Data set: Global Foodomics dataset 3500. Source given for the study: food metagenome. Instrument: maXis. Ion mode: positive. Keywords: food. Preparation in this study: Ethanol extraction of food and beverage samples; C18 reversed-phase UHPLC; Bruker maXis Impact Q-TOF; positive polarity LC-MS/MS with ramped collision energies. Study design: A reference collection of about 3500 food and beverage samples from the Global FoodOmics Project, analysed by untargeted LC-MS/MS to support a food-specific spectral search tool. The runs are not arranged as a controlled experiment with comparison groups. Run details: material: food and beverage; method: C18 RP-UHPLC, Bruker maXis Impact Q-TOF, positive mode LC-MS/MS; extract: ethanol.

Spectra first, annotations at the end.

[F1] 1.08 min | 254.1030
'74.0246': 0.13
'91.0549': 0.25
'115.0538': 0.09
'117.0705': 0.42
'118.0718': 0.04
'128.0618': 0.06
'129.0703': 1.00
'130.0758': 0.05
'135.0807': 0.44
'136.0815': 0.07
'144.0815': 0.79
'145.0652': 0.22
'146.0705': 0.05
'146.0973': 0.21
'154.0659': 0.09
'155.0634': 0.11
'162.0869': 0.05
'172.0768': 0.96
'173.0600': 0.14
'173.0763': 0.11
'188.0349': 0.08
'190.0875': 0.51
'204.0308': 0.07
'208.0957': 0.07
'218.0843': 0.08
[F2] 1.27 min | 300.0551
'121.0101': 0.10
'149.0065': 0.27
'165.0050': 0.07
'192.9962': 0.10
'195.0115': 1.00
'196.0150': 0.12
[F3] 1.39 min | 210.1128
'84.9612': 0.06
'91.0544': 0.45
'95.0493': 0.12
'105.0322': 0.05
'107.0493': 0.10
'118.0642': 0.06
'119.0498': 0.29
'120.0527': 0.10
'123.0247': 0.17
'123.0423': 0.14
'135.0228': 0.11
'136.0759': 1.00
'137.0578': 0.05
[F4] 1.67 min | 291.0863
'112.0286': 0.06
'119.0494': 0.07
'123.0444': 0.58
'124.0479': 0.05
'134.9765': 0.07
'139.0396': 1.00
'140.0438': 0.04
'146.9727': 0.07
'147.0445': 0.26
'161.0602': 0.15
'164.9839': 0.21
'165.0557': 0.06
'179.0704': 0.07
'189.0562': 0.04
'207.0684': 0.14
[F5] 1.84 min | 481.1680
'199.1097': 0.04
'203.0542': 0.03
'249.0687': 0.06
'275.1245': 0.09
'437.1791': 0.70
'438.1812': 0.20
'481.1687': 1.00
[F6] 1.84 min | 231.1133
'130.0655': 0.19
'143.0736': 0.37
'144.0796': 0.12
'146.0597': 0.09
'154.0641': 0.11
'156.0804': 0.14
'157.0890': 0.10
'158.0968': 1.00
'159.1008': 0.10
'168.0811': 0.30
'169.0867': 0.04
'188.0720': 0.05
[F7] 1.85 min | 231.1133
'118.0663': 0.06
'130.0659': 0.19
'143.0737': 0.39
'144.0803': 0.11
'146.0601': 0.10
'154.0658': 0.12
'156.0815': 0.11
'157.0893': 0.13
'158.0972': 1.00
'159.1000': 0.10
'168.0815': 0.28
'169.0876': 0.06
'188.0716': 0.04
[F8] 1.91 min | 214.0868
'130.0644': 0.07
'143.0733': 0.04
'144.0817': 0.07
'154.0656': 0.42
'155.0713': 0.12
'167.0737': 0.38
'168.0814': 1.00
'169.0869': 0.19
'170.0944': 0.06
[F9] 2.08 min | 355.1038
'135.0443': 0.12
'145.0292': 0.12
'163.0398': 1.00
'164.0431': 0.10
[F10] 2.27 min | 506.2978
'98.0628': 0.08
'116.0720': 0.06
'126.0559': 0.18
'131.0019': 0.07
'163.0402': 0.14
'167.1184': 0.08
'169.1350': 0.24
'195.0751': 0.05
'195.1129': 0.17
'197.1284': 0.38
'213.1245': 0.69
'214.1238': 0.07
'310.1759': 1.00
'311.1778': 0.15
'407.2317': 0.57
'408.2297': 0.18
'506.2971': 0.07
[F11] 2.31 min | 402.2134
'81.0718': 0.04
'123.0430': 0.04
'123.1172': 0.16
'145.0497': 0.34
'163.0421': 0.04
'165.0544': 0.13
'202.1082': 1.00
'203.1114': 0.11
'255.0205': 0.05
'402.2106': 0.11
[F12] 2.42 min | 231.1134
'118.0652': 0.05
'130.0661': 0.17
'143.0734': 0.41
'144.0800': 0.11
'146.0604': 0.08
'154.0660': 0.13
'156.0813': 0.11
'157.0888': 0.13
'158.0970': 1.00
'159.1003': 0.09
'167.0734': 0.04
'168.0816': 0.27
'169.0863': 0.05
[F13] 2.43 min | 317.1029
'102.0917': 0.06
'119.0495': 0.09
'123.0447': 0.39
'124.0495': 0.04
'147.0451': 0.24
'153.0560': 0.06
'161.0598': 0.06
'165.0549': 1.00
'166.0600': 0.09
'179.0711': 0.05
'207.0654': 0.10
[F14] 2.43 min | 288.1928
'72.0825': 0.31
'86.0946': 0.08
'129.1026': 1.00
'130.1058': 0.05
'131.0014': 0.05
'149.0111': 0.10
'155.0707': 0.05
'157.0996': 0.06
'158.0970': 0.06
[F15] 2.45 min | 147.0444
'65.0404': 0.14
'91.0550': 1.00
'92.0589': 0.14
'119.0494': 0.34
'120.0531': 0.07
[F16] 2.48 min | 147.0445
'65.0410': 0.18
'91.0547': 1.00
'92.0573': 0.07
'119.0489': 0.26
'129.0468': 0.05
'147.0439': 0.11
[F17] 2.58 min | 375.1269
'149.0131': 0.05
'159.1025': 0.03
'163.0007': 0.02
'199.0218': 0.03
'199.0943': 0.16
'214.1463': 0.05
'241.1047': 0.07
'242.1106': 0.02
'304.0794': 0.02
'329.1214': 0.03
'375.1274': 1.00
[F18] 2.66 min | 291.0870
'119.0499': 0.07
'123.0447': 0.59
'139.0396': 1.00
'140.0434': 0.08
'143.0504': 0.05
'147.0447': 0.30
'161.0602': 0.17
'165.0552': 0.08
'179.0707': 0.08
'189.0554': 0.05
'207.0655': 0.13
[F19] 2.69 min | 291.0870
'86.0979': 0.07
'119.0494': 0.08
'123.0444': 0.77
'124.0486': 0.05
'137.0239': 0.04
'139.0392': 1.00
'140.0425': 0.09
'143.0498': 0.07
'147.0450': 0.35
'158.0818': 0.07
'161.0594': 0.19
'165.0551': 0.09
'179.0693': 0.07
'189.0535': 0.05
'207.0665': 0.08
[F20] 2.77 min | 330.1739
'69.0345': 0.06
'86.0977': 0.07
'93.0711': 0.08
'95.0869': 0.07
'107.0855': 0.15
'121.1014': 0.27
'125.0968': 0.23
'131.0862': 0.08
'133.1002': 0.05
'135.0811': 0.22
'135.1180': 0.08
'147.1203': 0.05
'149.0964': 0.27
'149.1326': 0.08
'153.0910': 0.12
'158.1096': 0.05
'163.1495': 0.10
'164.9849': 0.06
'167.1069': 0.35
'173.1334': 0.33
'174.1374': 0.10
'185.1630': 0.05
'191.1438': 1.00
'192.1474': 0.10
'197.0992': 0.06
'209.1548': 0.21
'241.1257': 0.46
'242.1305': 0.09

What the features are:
F1 (254.1030): Composition C12H16NO5+; not identified further. Possibly formed in the source.
Fragment ions: 190.0875 C11H12NO2+; 188.0349 C10H6NO3+; 173.0600 C11H9O2+; 172.0768 C11H10NO+; 154.0659 C11H8N+; 146.0973 C10H12N+; 145.0652 C10H9O+; 144.0815 C10H10N+; 135.0807 C9H11O+; 129.0703 C10H9+; 117.0705 C9H9+; 115.0538 C9H7+; 91.0549 C7H7+; 74.0246 C2H4NO2+
F2 (300.0551): Composition C12H14NO6S+; not identified further.
Fragment ions: 195.0115 C9H7O3S+; 192.9962 C9H5O3S+; 121.0101 C7H5S+
F3 (210.1128): Best structure, with high confidence: Tyrosine ethyl ester, CCOC(=O)C(N)Cc1ccc(O)cc1 (C11H15NO3, [M+H]+).
Ranked candidates for C11H15NO3 [M+H]+: Tyrosine ethyl ester, CCOC(=O)C(N)Cc1ccc(O)cc1 (92%); something else (8%)
Fragment ions: 136.0759 C8H10NO+ tyrosine immonium; 119.0498 C8H7O+; 107.0493 C7H7O+ hydroxybenzyl; 95.0493 C6H7O+ (piece *c1ccc(O)cc1); 91.0544 C7H7+ benzyl/tropylium
F4 (291.0863): Formula C15H14O6, ion [M+H]+. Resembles epicatechin (Oc1cc(O)c2c(c1)OC(c1ccc(O)c(O)c1)C(O)C2) but not peak for peak; possibly an isomer. Alternative with the same formula: 3`,4,4`,5,7-Pentahydroxyflavan (Oc1cc(O)c2c(c1)OC(c1ccc(O)c(O)c1)CC2O). Compound class: Phenylpropanoids and polyketides / Flavonoids.
Fragment ions: 189.0562 C11H9O3+; 179.0704 C10H11O3+; 165.0557 C9H9O3+; 161.0602 C10H9O2+; 147.0445 C9H7O2+; 139.0396 C7H7O3+; 123.0444 C7H7O2+; 119.0494 C8H7O+
F5 (481.1680): Ion C21H30NaO11+, likely [M+Na]+ of C21H30O11; structure open.
Fragment ions: 481.1687 C21H30NaO11+ precursor; 437.1791 C20H30NaO9+; 203.0542 C6H12NaO6+; 199.1097 C12H16NaO+
F6 (231.1133): Level 2: Tetrahydroharman-3-carboxylic acid | C13H14N2O2 | [M+H]+ | CC1NC(C(=O)O)Cc2c1[nH]c1ccccc21.
Fragment ions: 188.0720 C11H10NO2+; 168.0811 C12H10N+; 158.0968 C11H12N+; 157.0890 C11H11N+•; 156.0804 C11H10N+; 146.0597 C9H8NO+; 143.0736 C10H9N+•; 130.0655 C9H8N+ indolylmethyl (quinolinium)
F7 (231.1133): C13H14N2O2, seen as [M+H]+. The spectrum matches Tetrahydroharman-3-carboxylic acid, CC1NC(C(=O)O)Cc2c1[nH]c1ccccc21 (MSI level 2). Class: Harmala alkaloids.
Fragment ions: 188.0716 C11H10NO2+; 168.0815 C12H10N+; 158.0972 C11H12N+; 157.0893 C11H11N+•; 156.0815 C11H10N+; 154.0658 C11H8N+; 146.0601 C9H8NO+; 143.0737 C10H9N+•; 130.0659 C9H8N+ indolylmethyl (quinolinium); 118.0663 C8H8N+
F8 (214.0868): Ion C13H12NO2+, likely [M+H]+ of C13H11NO2; structure open.
Ranked candidates for C13H11NO2 [M+H]+: 5-(1H-indol-3-yl)penta-2,4-dienoic acid, O=C(O)C=CC=Cc1c[nH]c2ccccc12 (7%); 2-(3H-pyrrolo[1,2-a]indol-3-yl)acetic acid, O=C(O)CC1C=Cn2c1cc1ccccc12 (5%); something else (88%)
Fragment ions: 168.0814 C12H10N+; 167.0737 C12H9N+•; 154.0656 C11H8N+; 144.0817 C10H10N+
F9 (355.1038): [M+H]+ of Chlorogenic Acid (C16H18O9); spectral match. C1(O)C(O)CC(O)(C(=O)O)CC1OC(=O)C=Cc1ccc(O)c(O)c1 The spectrum does not separate it from Cryptochlorogenic acid (O=C(C=Cc1ccc(O)c(O)c1)OC1C(O)CC(O)(C(=O)O)CC1O).
Fragment ions: 163.0398 C9H7O3+; 145.0292 C9H5O2+; 135.0443 C8H7O2+
F10 (506.2978): Ion C25H40N5O6+, likely [M+H]+ of C25H39N5O6; structure open. Likely class: Polypeptides.
Ranked candidates for C25H39N5O6 [M+H]+: CC(C)C(N)C(=O)N1CCCC1C(=O)N1CCCC1C(=O)N1CCCC1C(=O)N1CCCC1C(=O)O (in silico) (20%); something else (80%)
Fragment ions: 506.2971 C25H40N5O6+ precursor; 408.2297 C24H30N3O3+; 407.2317 C20H31N4O5+; 310.1759 C15H24N3O4+; 214.1238 C14H16NO+; 213.1245 C10H17N2O3+; 197.1284 C10H17N2O2+; 195.1129 C10H15N2O2+; 169.1350 C9H17N2O+; 167.1184 C9H15N2O+; 163.0402 C9H7O3+; 126.0559 C6H8NO2+; 116.0720 C5H10NO2+
F11 (402.2134): Ion C19H32NO8+, likely [M+H]+ of C19H31NO8; structure open. Likely class: Carboxylic acids and derivatives.
Ranked candidates for C19H31NO8 [M+H]+: CC1(C)CC(OC(=O)CCC(=O)O)CC(C)(C)N1CCOC(=O)CCC(=O)O (in silico) (22%); something else (78%)
Fragment ions: 402.2106 C19H32NO8+ precursor; 202.1082 C9H16NO4+; 165.0544 C9H9O3+; 145.0497 C6H9O4+; 123.1172 C9H15+
F12 (231.1134): Tetrahydroharman-3-carboxylic acid, C13H14N2O2, [M+H]+, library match (level 2). SMILES CC1NC(C(=O)O)Cc2c1[nH]c1ccccc21. Class: Alkaloids and derivatives > Harmala alkaloids.
Fragment ions: 168.0816 C12H10N+; 158.0970 C11H12N+; 157.0888 C11H11N+•; 156.0813 C11H10N+; 154.0660 C11H8N+; 146.0604 C9H8NO+; 143.0734 C10H9N+•; 130.0661 C9H8N+ indolylmethyl (quinolinium); 118.0652 C8H8N+
F13 (317.1029): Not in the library, but it fragments like 3`,4,4`,5,7-Pentahydroxyflavan (Oc1cc(O)c2c(c1)OC(c1ccc(O)c(O)c1)CC2O) offset by +26.0157 = +C2H2. That gives C17H16O6 ([M+H]+). Likely change: C2H2 more (two carbons and a double bond). The link is tentative.
Fragment ions: 207.0654 C11H11O4+; 179.0711 C10H11O3+; 165.0549 C9H9O3+; 161.0598 C10H9O2+; 153.0560 C8H9O3+; 147.0451 C9H7O2+; 123.0447 C7H7O2+; 119.0495 C8H7O+
F14 (288.1928): Ion C13H26N3O4+, likely [M+H]+ of C13H25N3O4; structure open. Likely class: Carboxylic acids and derivatives.
Ranked candidates for C13H25N3O4 [M+H]+: Gly-Val-Leu, CC(C)CC(NC(=O)C(NC(=O)CN)C(C)C)C(=O)O (32%); Gly-Val-Ile, CCC(C)C(NC(=O)C(NC(=O)CN)C(C)C)C(=O)O (7%); something else (61%)
Fragment ions: 158.0970 C11H12N+; 155.0707 C8H11O3+; 129.1026 C6H13N2O+
F15 (147.0444): Composition C9H7O2+; not identified further.
Fragment ions: 119.0494 C8H7O+; 91.0550 C7H7+
F16 (147.0445): Composition C9H7O2+; not identified further.
Fragment ions: 147.0439 C9H7O2+ precursor; 119.0489 C8H7O+; 91.0547 C7H7+
F17 (375.1269): Ion C14H24NaO10+, likely [M+Na]+ of C14H24O10; structure open.
Fragment ions: 375.1274 C14H24NaO10+ precursor; 329.1214 C13H22NaO8+; 241.1047 C10H18NaO5+; 199.0943 C8H16NaO4+; 199.0218 C6H8NaO6+; 159.1025 C8H15O3+
F18 (291.0870): [M+H]+, C15H14O6, Oc1cc(O)c2c(c1)OC(c1ccc(O)c(O)c1)C(O)C2, epicatechin [level 2] Could also be 3`,4,4`,5,7-Pentahydroxyflavan (Oc1cc(O)c2c(c1)OC(c1ccc(O)c(O)c1)CC2O). Belongs to Phenylpropanoids and polyketides / Flavonoids.
Fragment ions: 207.0655 C11H11O4+; 189.0554 C11H9O3+; 179.0707 C10H11O3+; 165.0552 C9H9O3+; 161.0602 C10H9O2+; 147.0447 C9H7O2+; 143.0504 C10H7O+; 139.0396 C7H7O3+; 123.0447 C7H7O2+; 119.0499 C8H7O+
F19 (291.0870): epicatechin, C15H14O6, [M+H]+, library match (level 2). SMILES Oc1cc(O)c2c(c1)OC(c1ccc(O)c(O)c1)C(O)C2 Alternative with the same formula: 3`,4,4`,5,7-Pentahydroxyflavan (Oc1cc(O)c2c(c1)OC(c1ccc(O)c(O)c1)CC2O). Class: Flavonoids.
Fragment ions: 207.0665 C11H11O4+; 165.0551 C9H9O3+; 161.0594 C10H9O2+; 147.0450 C9H7O2+; 143.0498 C10H7O+; 139.0392 C7H7O3+; 137.0239 C7H5O3+; 123.0444 C7H7O2+; 119.0494 C8H7O+
F20 (330.1739): Composition C16H28NO4S+; not identified further.
Fragment ions: 241.1257 C13H21O2S+; 209.1548 C13H21O2+; 197.0992 C11H17OS+; 191.1438 C13H19O+; 173.1334 C13H17+; 167.1069 C10H15O2+; 163.1495 C12H19+; 153.0910 C9H13O2+; 149.1326 C11H17+; 149.0964 C10H13O+; 147.1203 C8H19S+; 135.1180 C10H15+; 135.0811 C9H11O+; 131.0862 C10H11+; 125.0968 C8H13O+; 121.1014 C9H13+; 107.0855 C8H11+; 93.0711 C7H9+; 86.0977 C5H12N+; 69.0345 C4H5O+
